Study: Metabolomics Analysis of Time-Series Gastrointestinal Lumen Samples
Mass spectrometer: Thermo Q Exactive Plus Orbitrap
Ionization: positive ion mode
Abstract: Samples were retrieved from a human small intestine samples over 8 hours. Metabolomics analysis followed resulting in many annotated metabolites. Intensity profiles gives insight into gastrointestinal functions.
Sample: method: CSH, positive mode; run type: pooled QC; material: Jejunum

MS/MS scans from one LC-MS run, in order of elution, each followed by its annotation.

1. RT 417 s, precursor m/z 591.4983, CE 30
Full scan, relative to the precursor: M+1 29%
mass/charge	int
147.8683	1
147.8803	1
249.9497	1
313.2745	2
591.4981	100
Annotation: Ion formula probably C35H68NaO5+.
Peak assignments: 591.4981: C35H68NaO5+ (precursor); 313.2745: C19H37O3+

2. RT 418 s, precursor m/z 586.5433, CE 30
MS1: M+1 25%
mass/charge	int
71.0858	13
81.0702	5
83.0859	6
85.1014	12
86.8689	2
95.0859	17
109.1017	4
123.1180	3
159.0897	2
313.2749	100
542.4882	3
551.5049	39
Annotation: Level 3: DG 16:0_16:0 | C35H68O5 | [M+NH4]+.
Peak assignments: 551.5049: C35H67O4+ (loss of H2O + NH3); 313.2749: C19H37O3+; 95.0859: C7H11+; 85.1014: C6H13+; 83.0859: C6H11+; 81.0702: C6H9+; 71.0858: C5H11+

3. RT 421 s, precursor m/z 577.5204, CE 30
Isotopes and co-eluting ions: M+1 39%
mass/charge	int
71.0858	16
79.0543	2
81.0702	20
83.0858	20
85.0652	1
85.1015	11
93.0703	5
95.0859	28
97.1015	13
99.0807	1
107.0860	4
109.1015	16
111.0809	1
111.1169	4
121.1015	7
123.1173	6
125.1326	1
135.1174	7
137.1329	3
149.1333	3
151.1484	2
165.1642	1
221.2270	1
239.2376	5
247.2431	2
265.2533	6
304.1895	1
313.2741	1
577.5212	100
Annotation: Composition C37H69O4+; not identified further. Likely class: Glycerolipids. Confidence 1.00.
Peak assignments: 577.5212: C37H69O4+ (precursor); 265.2533: C18H33O+; 247.2431: C18H31+; 239.2376: C16H31O+; 151.1484: C11H19+; 149.1333: C11H17+; 137.1329: C10H17+; 135.1174: C10H15+; 123.1173: C9H15+; 121.1015: C9H13+; 111.1169: C8H15+; 109.1015: C8H13+; 107.0860: C8H11+; 97.1015: C7H13+; 95.0859: C7H11+; 93.0703: C7H9+; 85.1015: C6H13+; 83.0858: C6H11+; 81.0702: C6H9+; 79.0543: C6H7+; 71.0858: C5H11+

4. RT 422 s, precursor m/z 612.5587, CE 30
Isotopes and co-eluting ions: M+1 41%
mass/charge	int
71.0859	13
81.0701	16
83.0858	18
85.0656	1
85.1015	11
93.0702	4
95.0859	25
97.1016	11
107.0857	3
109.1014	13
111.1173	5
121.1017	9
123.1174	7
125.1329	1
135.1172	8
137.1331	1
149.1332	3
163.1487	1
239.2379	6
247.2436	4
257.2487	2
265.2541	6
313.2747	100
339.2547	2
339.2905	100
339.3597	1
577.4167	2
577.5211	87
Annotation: Fragments are those of a diacylglycerol. Mass fits DG 16:0_18:1, C37H70O5, as [M+NH4]+.
Peak assignments: 577.5211: C37H69O4+ (loss of H2O + NH3); 339.2905: C21H39O3+; 313.2747: C19H37O3+; 265.2541: C18H33O+; 247.2436: C18H31+; 239.2379: C16H31O+; 135.1172: C10H15+; 123.1174: C9H15+; 121.1017: C9H13+; 111.1173: C8H15+; 109.1014: C8H13+; 97.1016: C7H13+; 95.0859: C7H11+; 85.1015: C6H13+; 83.0858: C6H11+; 81.0701: C6H9+; 71.0859: C5H11+

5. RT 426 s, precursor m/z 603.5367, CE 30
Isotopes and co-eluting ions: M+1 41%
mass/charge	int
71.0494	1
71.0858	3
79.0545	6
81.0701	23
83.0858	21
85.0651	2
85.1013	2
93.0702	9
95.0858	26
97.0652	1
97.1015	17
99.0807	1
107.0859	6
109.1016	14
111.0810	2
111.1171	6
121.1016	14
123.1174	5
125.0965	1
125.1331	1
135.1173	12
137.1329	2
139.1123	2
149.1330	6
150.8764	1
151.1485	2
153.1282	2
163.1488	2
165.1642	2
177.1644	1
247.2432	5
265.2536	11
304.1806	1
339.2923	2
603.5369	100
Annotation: Composition C39H71O4+; not identified further. Likely class: Glycerolipids. Confidence 1.00.
Peak assignments: 603.5369: C39H71O4+ (precursor); 265.2536: C18H33O+; 247.2432: C18H31+; 165.1642: C12H21+; 163.1488: C12H19+; 153.1282: C10H17O+; 151.1485: C11H19+; 149.1330: C11H17+; 139.1123: C9H15O+; 137.1329: C10H17+; 135.1173: C10H15+; 125.0965: C8H13O+; 123.1174: C9H15+; 121.1016: C9H13+; 111.1171: C8H15+; 111.0810: C7H11O+; 109.1016: C8H13+; 107.0859: C8H11+; 99.0807: C6H11O+; 97.1015: C7H13+; 97.0652: C6H9O+; 95.0858: C7H11+; 93.0702: C7H9+; 85.1013: C6H13+; 85.0651: C5H9O+; 83.0858: C6H11+; 81.0701: C6H9+; 79.0545: C6H7+; 71.0858: C5H11+

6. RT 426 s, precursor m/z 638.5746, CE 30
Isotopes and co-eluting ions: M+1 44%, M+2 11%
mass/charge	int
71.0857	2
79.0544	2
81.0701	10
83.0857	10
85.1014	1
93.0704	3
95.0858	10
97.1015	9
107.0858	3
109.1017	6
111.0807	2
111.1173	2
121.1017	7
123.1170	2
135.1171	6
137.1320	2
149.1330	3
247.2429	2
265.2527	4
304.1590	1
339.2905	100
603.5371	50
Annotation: DG 18:1_18:1, C39H72O5, [M+NH4]+; diacylglycerol by its class-specific fragments.
Peak assignments: 603.5371: C39H71O4+ (loss of H2O + NH3); 339.2905: C21H39O3+; 265.2527: C18H33O+; 135.1171: C10H15+; 121.1017: C9H13+; 109.1017: C8H13+; 97.1015: C7H13+; 95.0858: C7H11+; 83.0857: C6H11+; 81.0701: C6H9+

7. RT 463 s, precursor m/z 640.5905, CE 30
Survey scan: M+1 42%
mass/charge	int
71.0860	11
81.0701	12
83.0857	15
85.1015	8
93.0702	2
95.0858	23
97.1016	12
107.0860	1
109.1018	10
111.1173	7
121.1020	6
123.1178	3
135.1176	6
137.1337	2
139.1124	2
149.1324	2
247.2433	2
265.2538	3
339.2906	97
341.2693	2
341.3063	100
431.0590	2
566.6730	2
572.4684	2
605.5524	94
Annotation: Fragments are those of a diacylglycerol. Mass fits DG 18:0_18:1, C39H74O5, as [M+NH4]+.
Peak assignments: 605.5524: C39H73O4+ (loss of H2O + NH3); 341.3063: C21H41O3+; 339.2906: C21H39O3+; 135.1176: C10H15+; 121.1020: C9H13+; 111.1173: C8H15+; 109.1018: C8H13+; 97.1016: C7H13+; 95.0858: C7H11+; 85.1015: C6H13+; 83.0857: C6H11+; 81.0701: C6H9+; 71.0860: C5H11+

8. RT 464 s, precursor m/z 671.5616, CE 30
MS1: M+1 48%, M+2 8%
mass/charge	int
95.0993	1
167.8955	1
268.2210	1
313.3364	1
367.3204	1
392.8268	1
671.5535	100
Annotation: No annotation.

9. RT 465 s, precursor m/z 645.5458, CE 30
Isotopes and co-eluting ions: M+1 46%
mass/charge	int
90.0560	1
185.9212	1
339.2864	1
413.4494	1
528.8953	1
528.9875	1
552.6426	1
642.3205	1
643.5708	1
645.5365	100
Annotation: No confident match or formula.

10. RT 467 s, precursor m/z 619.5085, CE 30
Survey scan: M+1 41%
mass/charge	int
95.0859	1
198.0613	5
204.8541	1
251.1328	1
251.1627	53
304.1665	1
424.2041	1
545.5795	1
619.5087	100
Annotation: Unknown.

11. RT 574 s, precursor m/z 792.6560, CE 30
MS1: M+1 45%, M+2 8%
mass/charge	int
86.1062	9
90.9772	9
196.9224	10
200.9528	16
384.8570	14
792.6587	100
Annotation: Not annotated.

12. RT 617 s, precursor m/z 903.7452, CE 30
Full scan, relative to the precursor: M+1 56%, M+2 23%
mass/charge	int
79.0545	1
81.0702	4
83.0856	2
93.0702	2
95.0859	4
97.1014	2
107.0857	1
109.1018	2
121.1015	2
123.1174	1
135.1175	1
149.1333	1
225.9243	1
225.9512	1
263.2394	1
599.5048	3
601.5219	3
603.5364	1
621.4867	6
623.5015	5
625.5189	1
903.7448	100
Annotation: Ion C57H100NaO6+, likely [M+Na]+ of C57H100O6; structure open. Likely class: Glycerolipids. Confidence 0.98.
Peak assignments: 903.7448: C57H100NaO6+ (precursor); 625.5189: C39H70NaO4+; 623.5015: C39H68NaO4+; 621.4867: C39H66NaO4+; 603.5364: C39H71O4+; 601.5219: C39H69O4+; 149.1333: C11H17+; 135.1175: C10H15+; 123.1174: C9H15+; 121.1015: C9H13+; 109.1018: C8H13+; 107.0857: C8H11+; 97.1014: C7H13+; 95.0859: C7H11+; 93.0702: C7H9+; 83.0856: C6H11+; 81.0702: C6H9+; 79.0545: C6H7+

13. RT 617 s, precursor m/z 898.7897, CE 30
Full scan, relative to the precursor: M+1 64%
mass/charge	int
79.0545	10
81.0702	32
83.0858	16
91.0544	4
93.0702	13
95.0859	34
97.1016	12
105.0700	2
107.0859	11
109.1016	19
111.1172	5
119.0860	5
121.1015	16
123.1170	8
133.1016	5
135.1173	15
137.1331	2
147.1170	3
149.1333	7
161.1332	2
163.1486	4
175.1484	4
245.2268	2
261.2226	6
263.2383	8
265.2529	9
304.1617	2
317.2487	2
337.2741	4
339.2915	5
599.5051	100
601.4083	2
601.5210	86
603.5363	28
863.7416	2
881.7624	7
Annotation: Level 3: TG 54:5 | C57H100O6 | [M+NH4]+.
Peak assignments: 881.7624: C57H101O6+ (loss of NH3); 603.5363: C39H71O4+; 601.5210: C39H69O4+; 599.5051: C39H67O4+; 339.2915: C21H39O3+; 337.2741: C21H37O3+; 265.2529: C18H33O+; 263.2383: C18H31O+; 261.2226: C18H29O+; 163.1486: C12H19+; 149.1333: C11H17+; 135.1173: C10H15+; 133.1016: C10H13+; 123.1170: C9H15+; 121.1015: C9H13+; 119.0860: C9H11+; 111.1172: C8H15+; 109.1016: C8H13+; 107.0859: C8H11+; 97.1016: C7H13+; 95.0859: C7H11+; 93.0702: C7H9+; 91.0544: C7H7+; 83.0858: C6H11+; 81.0702: C6H9+; 79.0545: C6H7+

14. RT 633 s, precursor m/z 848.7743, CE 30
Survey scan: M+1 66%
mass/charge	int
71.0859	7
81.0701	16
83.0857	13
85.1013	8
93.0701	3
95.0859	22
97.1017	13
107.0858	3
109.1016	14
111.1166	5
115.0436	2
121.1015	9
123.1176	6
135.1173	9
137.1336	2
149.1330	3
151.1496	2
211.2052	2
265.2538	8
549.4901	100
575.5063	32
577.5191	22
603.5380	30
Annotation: [M+NH4]+ of TG 50:2, C53H98O6 (rule-based lipid annotation). Only the total of carbons and double bonds is known.
Peak assignments: 603.5380: C39H71O4+; 575.5063: C37H67O4+; 549.4901: C35H65O4+; 265.2538: C18H33O+; 135.1173: C10H15+; 123.1176: C9H15+; 121.1015: C9H13+; 111.1166: C8H15+; 109.1016: C8H13+; 97.1017: C7H13+; 95.0859: C7H11+; 85.1013: C6H13+; 83.0857: C6H11+; 81.0701: C6H9+; 71.0859: C5H11+

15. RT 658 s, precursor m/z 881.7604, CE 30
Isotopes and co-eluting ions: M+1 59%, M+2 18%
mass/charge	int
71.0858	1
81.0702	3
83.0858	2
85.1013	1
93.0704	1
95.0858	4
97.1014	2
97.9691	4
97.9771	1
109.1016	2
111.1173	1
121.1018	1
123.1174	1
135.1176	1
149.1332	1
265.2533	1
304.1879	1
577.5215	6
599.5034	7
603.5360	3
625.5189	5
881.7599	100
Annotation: Ion C55H102NaO6+, likely [M+Na]+ of C55H102O6; structure open. Likely class: Glycerolipids. Confidence 0.91.
Peak assignments: 881.7599: C55H102NaO6+ (precursor); 625.5189: C39H70NaO4+; 599.5034: C37H68NaO4+; 577.5215: C37H69O4+; 265.2533: C18H33O+; 149.1332: C11H17+; 135.1176: C10H15+; 123.1174: C9H15+; 121.1018: C9H13+; 111.1173: C8H15+; 109.1016: C8H13+; 97.1014: C7H13+; 95.0858: C7H11+; 93.0704: C7H9+; 85.1013: C6H13+; 83.0858: C6H11+; 81.0702: C6H9+; 71.0858: C5H11+

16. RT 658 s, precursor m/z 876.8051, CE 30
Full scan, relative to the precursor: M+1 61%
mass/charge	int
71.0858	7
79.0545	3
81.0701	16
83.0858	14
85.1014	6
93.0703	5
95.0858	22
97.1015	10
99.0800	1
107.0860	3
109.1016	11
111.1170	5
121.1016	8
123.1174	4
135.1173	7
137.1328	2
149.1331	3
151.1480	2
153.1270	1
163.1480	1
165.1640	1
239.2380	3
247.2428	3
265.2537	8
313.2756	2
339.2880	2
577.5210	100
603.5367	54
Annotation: Lipid: TG 52:2 (C55H102O6, [M+NH4]+).
Peak assignments: 603.5367: C39H71O4+; 577.5210: C37H69O4+; 265.2537: C18H33O+; 135.1173: C10H15+; 123.1174: C9H15+; 121.1016: C9H13+; 111.1170: C8H15+; 109.1016: C8H13+; 97.1015: C7H13+; 95.0858: C7H11+; 93.0703: C7H9+; 85.1014: C6H13+; 83.0858: C6H11+; 81.0701: C6H9+; 71.0858: C5H11+

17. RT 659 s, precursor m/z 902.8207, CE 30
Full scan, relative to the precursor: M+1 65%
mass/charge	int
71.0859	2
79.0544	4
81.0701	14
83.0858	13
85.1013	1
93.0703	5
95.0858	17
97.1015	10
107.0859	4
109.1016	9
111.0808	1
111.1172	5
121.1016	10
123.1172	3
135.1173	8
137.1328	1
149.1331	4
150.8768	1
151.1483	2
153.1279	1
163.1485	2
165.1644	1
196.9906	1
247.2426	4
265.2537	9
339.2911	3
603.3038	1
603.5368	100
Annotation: Level 3: TG 54:3 | C57H104O6 | [M+NH4]+. Only the total of carbons and double bonds is known.
Peak assignments: 603.5368: C39H71O4+; 265.2537: C18H33O+; 149.1331: C11H17+; 135.1173: C10H15+; 121.1016: C9H13+; 111.1172: C8H15+; 109.1016: C8H13+; 97.1015: C7H13+; 95.0858: C7H11+; 93.0703: C7H9+; 83.0858: C6H11+; 81.0701: C6H9+

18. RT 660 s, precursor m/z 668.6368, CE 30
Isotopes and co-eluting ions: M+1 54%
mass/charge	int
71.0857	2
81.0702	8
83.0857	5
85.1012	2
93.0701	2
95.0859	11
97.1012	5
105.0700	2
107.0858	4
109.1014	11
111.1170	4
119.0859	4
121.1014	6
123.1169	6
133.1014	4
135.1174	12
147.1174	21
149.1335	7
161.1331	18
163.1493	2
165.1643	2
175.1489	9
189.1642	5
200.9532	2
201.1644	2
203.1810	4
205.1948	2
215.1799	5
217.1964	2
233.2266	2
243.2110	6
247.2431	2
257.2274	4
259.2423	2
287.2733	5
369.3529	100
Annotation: CE 18:1, C45H78O2, [M+NH4]+; cholesteryl ester by its class-specific fragments.
Peak assignments: 369.3529: C27H45+; 243.2110: C18H27+; 215.1799: C16H23+; 189.1642: C14H21+; 175.1489: C13H19+; 161.1331: C12H17+; 149.1335: C11H17+; 147.1174: C11H15+; 135.1174: C10H15+; 133.1014: C10H13+; 123.1169: C9H15+; 121.1014: C9H13+; 109.1014: C8H13+; 97.1012: C7H13+; 95.0859: C7H11+; 83.0857: C6H11+; 81.0702: C6H9+
